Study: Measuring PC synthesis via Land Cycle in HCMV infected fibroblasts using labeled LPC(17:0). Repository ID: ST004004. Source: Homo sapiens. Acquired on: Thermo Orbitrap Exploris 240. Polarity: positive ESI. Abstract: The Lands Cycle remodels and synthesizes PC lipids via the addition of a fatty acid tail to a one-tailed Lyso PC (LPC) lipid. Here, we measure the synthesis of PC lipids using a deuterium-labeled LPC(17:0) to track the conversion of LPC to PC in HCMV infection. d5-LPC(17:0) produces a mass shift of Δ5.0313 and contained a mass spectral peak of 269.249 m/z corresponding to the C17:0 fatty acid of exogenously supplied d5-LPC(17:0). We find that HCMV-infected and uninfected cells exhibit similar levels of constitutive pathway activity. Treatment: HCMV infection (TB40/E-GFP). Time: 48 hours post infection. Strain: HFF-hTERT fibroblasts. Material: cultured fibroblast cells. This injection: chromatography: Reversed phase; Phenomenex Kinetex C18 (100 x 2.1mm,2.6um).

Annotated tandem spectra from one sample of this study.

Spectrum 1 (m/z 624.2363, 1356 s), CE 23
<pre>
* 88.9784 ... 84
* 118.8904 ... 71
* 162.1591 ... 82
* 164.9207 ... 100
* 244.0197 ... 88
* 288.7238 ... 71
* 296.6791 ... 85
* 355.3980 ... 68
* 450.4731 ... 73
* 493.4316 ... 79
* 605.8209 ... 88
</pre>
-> Unassigned.

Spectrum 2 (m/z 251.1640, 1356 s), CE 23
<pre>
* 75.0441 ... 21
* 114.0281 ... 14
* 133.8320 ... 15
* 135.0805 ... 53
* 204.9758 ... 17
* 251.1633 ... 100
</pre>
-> Ion formula C15H23O3+; adduct and structure open. Estimated probability 0.93.
Peak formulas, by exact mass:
m/z 75.0441 C3H7O2+
m/z 135.0805 C9H11O+
m/z 251.1633 C15H23O3+ (precursor)

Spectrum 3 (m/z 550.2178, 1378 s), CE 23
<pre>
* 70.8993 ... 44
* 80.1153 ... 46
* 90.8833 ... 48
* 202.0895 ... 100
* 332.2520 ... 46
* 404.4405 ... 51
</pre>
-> Not annotated.

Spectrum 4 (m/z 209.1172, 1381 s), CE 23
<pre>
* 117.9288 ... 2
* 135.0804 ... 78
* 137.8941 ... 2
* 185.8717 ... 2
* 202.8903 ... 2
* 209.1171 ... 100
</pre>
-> Ion formula C12H17O3+; adduct and structure open. Estimated probability 0.93.
Chance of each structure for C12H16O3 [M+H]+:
ethyl 2-(4-methoxyphenyl)propanoate, CCOC(=O)C(C)c1ccc(OC)cc1, p=0.11
not listed, p=0.89
Peak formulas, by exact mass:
m/z 135.0804 C9H11O+ (loss of C3H6O2)
m/z 209.1171 C12H17O3+ (precursor)

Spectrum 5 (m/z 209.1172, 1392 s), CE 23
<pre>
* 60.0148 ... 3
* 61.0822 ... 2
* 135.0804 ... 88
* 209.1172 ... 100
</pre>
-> Ion formula C12H17O3+; adduct and structure open. Estimated probability 0.97.
Peak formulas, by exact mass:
m/z 135.0804 C9H11O+ (loss of C3H6O2)
m/z 209.1172 C12H17O3+ (precursor)

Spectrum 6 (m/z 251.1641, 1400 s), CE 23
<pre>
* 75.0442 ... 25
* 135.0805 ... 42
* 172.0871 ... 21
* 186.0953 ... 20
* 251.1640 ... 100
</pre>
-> Ion formula C15H23O3+; adduct and structure open. Estimated probability 0.91.
Peak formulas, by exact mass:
m/z 75.0442 C3H7O2+
m/z 135.0805 C9H11O+
m/z 251.1640 C15H23O3+ (precursor)

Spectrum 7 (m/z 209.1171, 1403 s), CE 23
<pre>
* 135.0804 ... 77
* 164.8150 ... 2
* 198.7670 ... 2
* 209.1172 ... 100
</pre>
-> Ion formula C12H17O3+; adduct and structure open. Estimated probability 0.98.
Peak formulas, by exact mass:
m/z 135.0804 C9H11O+ (loss of C3H6O2)
m/z 209.1172 C12H17O3+ (precursor)

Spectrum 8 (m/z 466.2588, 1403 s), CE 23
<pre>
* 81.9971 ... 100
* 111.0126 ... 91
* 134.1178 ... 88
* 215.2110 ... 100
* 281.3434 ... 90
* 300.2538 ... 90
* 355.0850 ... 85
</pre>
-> No annotation.

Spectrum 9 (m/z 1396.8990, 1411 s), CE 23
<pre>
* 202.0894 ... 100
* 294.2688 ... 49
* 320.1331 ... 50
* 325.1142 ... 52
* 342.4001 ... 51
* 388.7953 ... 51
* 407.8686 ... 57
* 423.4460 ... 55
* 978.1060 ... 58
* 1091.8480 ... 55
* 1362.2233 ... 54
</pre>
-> Unassigned.

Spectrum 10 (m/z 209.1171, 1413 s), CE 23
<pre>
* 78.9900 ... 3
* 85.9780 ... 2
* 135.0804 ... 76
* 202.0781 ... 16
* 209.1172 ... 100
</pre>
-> Ion formula C12H17O3+; adduct and structure open. Estimated probability 0.94.
Chance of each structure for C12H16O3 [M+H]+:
ethyl 2-(4-methoxyphenyl)propanoate, CCOC(=O)C(C)c1ccc(OC)cc1, p=0.10
not listed, p=0.90
Peak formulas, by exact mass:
m/z 135.0804 C9H11O+ (loss of C3H6O2)
m/z 209.1172 C12H17O3+ (precursor)

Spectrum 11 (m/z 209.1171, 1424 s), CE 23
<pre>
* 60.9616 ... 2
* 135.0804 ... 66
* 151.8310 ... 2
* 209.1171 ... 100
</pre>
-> Ion formula C12H17O3+; adduct and structure open. Estimated probability 0.98.
Peak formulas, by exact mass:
m/z 135.0804 C9H11O+ (loss of C3H6O2)
m/z 209.1171 C12H17O3+ (precursor)

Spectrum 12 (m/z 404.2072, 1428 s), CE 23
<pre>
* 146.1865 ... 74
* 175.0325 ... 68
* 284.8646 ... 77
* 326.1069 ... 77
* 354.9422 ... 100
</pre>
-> Unassigned.
